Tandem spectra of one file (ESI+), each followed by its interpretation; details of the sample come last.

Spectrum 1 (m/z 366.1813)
(132.044, 208) [C8H6NO+], (165.065, 288) [C8H9N2O2+], (167.081, 951) [C8H11N2O2+ loss of C13H13NO], (176.108, 929) [C11H14NO+ loss of C10H10N2O2], (179.154, 207) [C11H19N2+ loss of C10H5NO3], (207.104, 200), (209.117, 226), (235.144, 724) [C13H19N2O2+ loss of C8H5NO], (236.145, 226), (238.145, 395), (261.150, 203), (264.173, 215), (276.175, 410), (280.108, 393), (307.216, 361), (310.190, 404) [C19H24N3O+ loss of C2O2], (321.160, 999) [C20H21N2O2+ loss of CH3NO], (322.164, 195)
Formula C21H23N3O3, ion [M+H]+. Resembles Brevianamide A (CC1(C)C2CC34CCCN3C(=O)C2(CC12Nc1ccccc1C2=O)NC4=O) but not peak for peak; possibly an isomer. Belongs to Organoheterocyclic compounds / Azaspirodecane derivatives. tR 208 s.

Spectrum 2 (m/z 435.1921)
(103.053, 91) [C8H7+], (131.048, 205) [C9H7O+], (132.053, 57), (146.060, 206) [C9H8NO+], (148.039, 54) [C8H6NO2+], (149.047, 97), (150.054, 301) [C8H8NO2+], (162.055, 999) [C9H8NO2+], (163.058, 94), (173.070, 346) [C10H9N2O+], (174.053, 167) [C10H8NO2+], (191.082, 290) [C10H11N2O2+], (192.084, 47), (214.121, 48) [C14H16NO+], (242.117, 48) [C15H16NO2+ loss of C10H11NO3], (259.144, 58) [C15H19N2O2+ loss of C10H8O3], (349.118, 651), (350.119, 132)
The ion is C25H27N2O5+. Class: Carboxylic acids and derivatives. tR 260 s.

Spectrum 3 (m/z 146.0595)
(65.039, 46) [C5H5+ loss of C4H3NO], (89.040, 65) [C7H5+ loss of C2H3NO], (90.047, 61), (91.054, 999) [C7H7+ loss of C2HNO], (92.057, 121), (105.046, 27), (116.047, 38), (117.056, 797), (118.064, 701) [C8H8N+ loss of CO], (119.068, 114), (146.061, 27)
The ion is C9H8NO+. tR 175 s.

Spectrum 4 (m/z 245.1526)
(91.054, 810) [C7H7+ loss of C9H14O2], (105.069, 902) [C8H9+ loss of C8H12O2], (115.053, 371) [C9H7+ loss of C7H14O2], (119.086, 999) [C9H11+ loss of C7H10O2], (128.061, 961), (129.068, 530) [C10H9+ loss of C6H12O2], (131.084, 831) [C10H11+ loss of C6H10O2], (133.101, 585) [C10H13+ loss of C6H8O2], (142.076, 828), (143.084, 881) [C11H11+ loss of C5H10O2], (145.100, 759) [C11H13+ loss of C5H8O2], (147.081, 531) [C10H11O+ loss of C6H10O], (155.084, 410) [C12H11+ loss of C4H10O2], (156.091, 501), (157.102, 390) [C12H13+ loss of C4H8O2], (159.080, 454) [C11H11O+ loss of C5H10O], (159.116, 416) [C12H15+ loss of C4H6O2], (161.096, 400) [C11H13O+ loss of C5H8O]
The ion is C16H21O2+. tR 235 s.

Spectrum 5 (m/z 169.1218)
(65.037, 52) [C5H5+ loss of C5H12O2], (67.053, 149) [C5H7+ loss of C5H10O2], (71.049, 70) [C4H7O+ loss of C6H10O], (79.055, 271) [C6H7+ loss of C4H10O2], (81.069, 477) [C6H9+ loss of C4H8O2], (82.074, 92), (91.054, 168) [C7H7+ loss of C3H10O2], (95.049, 93) [C6H7O+ loss of C4H10O], (105.070, 577) [C8H9+ loss of C2H8O2], (106.075, 101), (107.085, 221) [C8H11+ loss of C2H6O2], (109.062, 61), (109.101, 999) [C8H13+ loss of C2H4O2], (110.103, 152), (111.043, 61) [C6H7O2+ loss of C4H10], (123.080, 229), (123.116, 61) [C9H15+ loss of CH2O2], (133.100, 342) [C10H13+ loss of 2 H2O]
The ion is C10H17O2+. tR 212 s.

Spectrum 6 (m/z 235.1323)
(91.054, 137) [C7H7+ loss of C7H12O3], (105.069, 248) [C8H9+ loss of C6H10O3], (119.084, 320) [C9H11+ loss of C5H8O3], (128.061, 264), (129.070, 488) [C10H9+ loss of C4H10O3], (131.084, 215) [C10H11+ loss of C4H8O3], (141.069, 327) [C11H9+ loss of C3H10O3], (142.077, 999), (143.084, 436) [C11H11+ loss of C3H8O3], (144.093, 183), (145.064, 150) [C10H9O+ loss of C4H10O2], (147.079, 162) [C10H11O+ loss of C4H8O2], (147.116, 198) [C11H15+ loss of C3H4O3], (157.101, 403) [C12H13+ loss of C2H6O3], (159.080, 198) [C11H11O+ loss of C3H8O2], (160.087, 218), (161.095, 251) [C11H13O+ loss of C3H6O2], (175.111, 225) [C12H15O+ loss of C2H4O2]
Level 3: related to the [M+H-H2O]+ ion of Aerugidiol, CC1=CC(=O)C(=C(C)C)CC2C(C)(O)CCC12O, with +O -CH2 (+1.9793 Da). Ion formula C14H19O3+. The link is tentative. tR 275 s.

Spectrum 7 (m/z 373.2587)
(81.070, 93) [C6H9+], (91.054, 39), (97.064, 57) [C6H9O+], (105.070, 46) [C8H9+], (107.085, 147) [C8H11+], (109.064, 40) [C7H9O+], (109.100, 999) [C8H13+], (110.105, 104), (123.079, 50), (123.115, 65) [C9H15+], (127.111, 619) [C8H15O+], (128.114, 56), (133.101, 331) [C10H13+], (134.105, 56), (137.060, 34), (151.111, 254) [C10H15O+], (169.122, 96) [C10H17O2+], (187.133, 54) [C10H19O3+ loss of C10H18O3]
The ion is C20H37O6+. tR 213 s.
Structure candidates, most likely first: verbalactone, CCCCCC1CC(O)CC(=O)OC(CCCCC)CC(O)CC(=O)O1 as [M+H]+: 9%; 4-Hydroxy-10-methyl-2-oxecanone, CC1CCCCCC(O)CC(=O)O1 as [2M+H]+: 4%; 4-hydroxy-6-(3-methylbutyl)oxan-2-one, CC(C)CCC1CC(O)CC(=O)O1 as [2M+H]+: 4%; 4-hydroxy-6-pentyloxan-2-one, CCCCCC1CC(O)CC(=O)O1 as [2M+H]+: 3%; none of these: 80%

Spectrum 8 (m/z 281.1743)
(83.050, 614) [C5H7O+ loss of C11H18O3], (93.070, 299) [C7H9+ loss of C9H16O4], (105.070, 222) [C8H9+ loss of C8H16O4], (109.063, 231) [C7H9O+ loss of C9H16O3], (119.085, 217) [C9H11+ loss of C7H14O4], (123.079, 313), (133.101, 249) [C10H13+ loss of C6H12O4], (135.079, 360) [C9H11O+ loss of C7H14O3], (139.039, 999) [C7H7O3+ loss of C9H18O], (143.085, 223) [C11H11+ loss of C5H14O4], (151.040, 360), (157.049, 246) [C7H9O4+ loss of C9H16], (161.095, 493) [C11H13O+ loss of C5H12O3], (189.090, 258), (195.100, 267) [C11H15O3+ loss of C5H10O], (207.103, 355), (225.113, 428) [C12H17O4+ loss of C4H8], (281.175, 273) [C16H25O4+ (precursor)]
The ion is C16H25O4+. tR 219 s.

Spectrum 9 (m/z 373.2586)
(67.054, 47) [C5H7+], (79.054, 42) [C6H7+], (81.070, 104) [C6H9+], (91.054, 57) [C7H7+], (93.069, 40), (105.070, 98) [C8H9+], (107.085, 201) [C8H11+], (109.101, 999) [C8H13+], (110.104, 85), (123.116, 89) [C9H15+], (127.111, 294) [C8H15O+], (133.101, 330) [C10H13+], (151.111, 170) [C10H15O+], (169.122, 44) [C10H17O2+], (209.129, 62), (292.202, 106), (293.187, 88), (302.186, 121)
The ion is C20H37O6+. tR 264 s.
Structure candidates, most likely first: verbalactone, CCCCCC1CC(O)CC(=O)OC(CCCCC)CC(O)CC(=O)O1 as [M+H]+: 9%; 4-Hydroxy-10-methyl-2-oxecanone, CC1CCCCCC(O)CC(=O)O1 as [2M+H]+: 4%; 4-hydroxy-6-(3-methylbutyl)oxan-2-one, CC(C)CCC1CC(O)CC(=O)O1 as [2M+H]+: 4%; 4-hydroxy-6-pentyloxan-2-one, CCCCCC1CC(O)CC(=O)O1 as [2M+H]+: 3%; none of these: 80%

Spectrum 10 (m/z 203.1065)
(79.054, 29), (117.070, 33), (125.061, 30), (128.061, 57), (129.069, 40) [C10H9+ loss of C3H6O2], (142.075, 25), (145.064, 475) [C10H9O+ loss of C3H6O], (146.068, 66), (155.058, 23), (159.080, 527) [C11H11O+ loss of C2H4O], (160.087, 999), (161.091, 78), (171.083, 24), (173.095, 21), (188.083, 327), (189.087, 33), (203.106, 577) [C13H15O2+ (precursor)]
The ion is C13H15O2+. tR 213 s.

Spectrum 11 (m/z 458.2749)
(81.070, 27), (84.080, 22), (99.044, 51) [C5H7O2+], (101.023, 74) [C4H5O3+], (102.091, 48) [C5H12NO+], (123.116, 136) [C9H15+], (129.054, 107) [C6H9O3+], (173.081, 209) [C8H13O4+], (174.085, 24), (190.108, 42) [C8H16NO4+], (230.139, 999) [C11H20NO4+], (231.142, 115), (256.155, 60) [C13H22NO4+], (458.274, 118) [C23H40NO8+ (precursor)]
Ion C23H40NO8+, likely [M+H]+ of C23H39NO8; structure open. Class: Carboxylic acids and derivatives. tR 202 s.
Structure candidates for C23H39NO8 [M+H]+, most likely first: CCOC(=O)CCC(=O)OCCN1C(C)(C)CC(OC(=O)CCC(=O)OCC)CC1(C)C (in silico): 22%; none of these: 78%

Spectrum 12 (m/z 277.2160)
(67.054, 234) [C5H7+], (79.054, 423) [C6H7+ loss of C12H22O2], (81.069, 377) [C6H9+ loss of C12H20O2], (91.054, 528) [C7H7+ loss of C11H22O2], (93.070, 677) [C7H9+ loss of C11H20O2], (95.085, 298) [C7H11+ loss of C11H18O2], (105.070, 666) [C8H9+ loss of C10H20O2], (107.085, 582) [C8H11+ loss of C10H18O2], (119.085, 552) [C9H11+ loss of C9H18O2], (121.102, 320) [C9H13+ loss of C9H16O2], (131.085, 247) [C10H11+ loss of C8H18O2], (133.101, 638) [C10H13+ loss of C8H16O2], (135.117, 243) [C10H15+ loss of C8H14O2], (147.117, 999) [C11H15+ loss of C7H14O2], (149.132, 269) [C11H17+ loss of C7H12O2], (161.097, 239) [C11H13O+ loss of C7H16O], (171.117, 305), (217.195, 331) [C16H25+ loss of C2H4O2]
The ion is C18H29O2+. tR 289 s.

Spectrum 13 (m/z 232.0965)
(115.053, 222) [C9H7+ loss of C4H7NO3], (130.064, 799) [C9H8N+ loss of C4H6O3], (132.041, 222), (142.066, 292) [C10H8N+ loss of C3H6O3], (143.072, 821), (144.080, 806) [C10H10N+ loss of C3H4O3], (146.060, 260) [C9H8NO+ loss of C4H6O2], (156.081, 294) [C11H10N+ loss of C2H4O3], (157.087, 373), (158.059, 473) [C10H8NO+ loss of C3H6O2], (158.096, 804) [C11H12N+ loss of C2H2O3], (159.093, 246), (167.073, 583), (168.081, 999) [C12H10N+ loss of CH2O2 + H2O], (170.060, 404) [C11H8NO+ loss of C2H6O2], (184.075, 260) [C12H10NO+ loss of CH4O2], (186.093, 630), (196.074, 864) [C13H10NO+ loss of 2 H2O]
Ion C13H14NO3+, likely [M+H]+ of C13H13NO3; structure open. tR 174 s.

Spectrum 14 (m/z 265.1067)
(83.048, 476) [C5H7O+ loss of C9H10O4], (111.043, 100) [C6H7O2+ loss of C8H10O3], (117.069, 97) [C9H9+ loss of C5H8O5], (128.061, 162), (131.084, 178) [C10H11+ loss of C4H6O5], (135.045, 100) [C8H7O2+ loss of C6H10O3], (139.038, 858) [C7H7O3+ loss of C7H10O2], (143.085, 152) [C11H11+ loss of C3H6O5], (145.067, 146), (155.084, 145) [C12H11+ loss of C2H6O5], (159.081, 259) [C11H11O+ loss of C3H6O4], (160.087, 290), (171.081, 107) [C12H11O+ loss of C2H6O4], (173.060, 146) [C11H9O2+ loss of C3H8O3], (188.082, 395), (191.106, 101) [C12H15O2+ loss of C2H2O3], (203.107, 999) [C13H15O2+ loss of CH2O3], (204.109, 99)
The ion is C14H17O5+. tR 216 s.

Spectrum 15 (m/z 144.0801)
(89.038, 72) [C7H5+ loss of C3H5N], (91.054, 191) [C7H7+ loss of C3H3N], (95.048, 24), (115.054, 628) [C9H7+ loss of CH3N], (116.060, 147), (117.058, 443), (118.062, 83), (126.047, 59), (127.052, 101) [C10H7+ loss of NH3], (128.052, 138), (129.058, 42), (141.061, 26), (142.065, 102), (144.080, 999) [C10H10N+ (precursor)]
The ion is C10H10N+. Class: Indoles and derivatives. Possibly formed in the source. tR 187 s.

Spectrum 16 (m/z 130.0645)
(77.039, 216) [C6H5+ loss of C3H3N], (95.048, 116), (102.046, 44), (103.054, 409) [C8H7+ loss of HCN], (104.054, 73), (105.045, 190), (106.047, 72), (117.055, 41), (128.047, 126), (130.064, 999) [C9H8N+ (precursor)]
The ion is C9H8N+. Possibly formed in the source. tR 184 s.

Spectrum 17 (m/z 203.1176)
(115.053, 49) [C9H7+ loss of C3H8N2O], (117.068, 96) [C9H9+ loss of C3H6N2O], (143.072, 156), (144.080, 999) [C10H10N+ (piece *CCc1c[nH]c2ccccc12)], (145.083, 110), (155.060, 61) [C10H7N2+ loss of C2H8O]
Neutral formula C12H14N2O ([M+H]+); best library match N-Acetyltryptamine, SMILES CC(=O)NCCc1c[nH]c2ccccc12. Belongs to Organoheterocyclic compounds > Indoles and derivatives. tR 187 s.

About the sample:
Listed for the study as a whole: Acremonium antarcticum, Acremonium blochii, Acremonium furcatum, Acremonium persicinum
MS platform: impact HD
Preparation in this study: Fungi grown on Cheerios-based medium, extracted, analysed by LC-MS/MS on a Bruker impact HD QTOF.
Method: LC-MS/MS, Bruker impact HD
Medium: Cheerios-based medium
Project: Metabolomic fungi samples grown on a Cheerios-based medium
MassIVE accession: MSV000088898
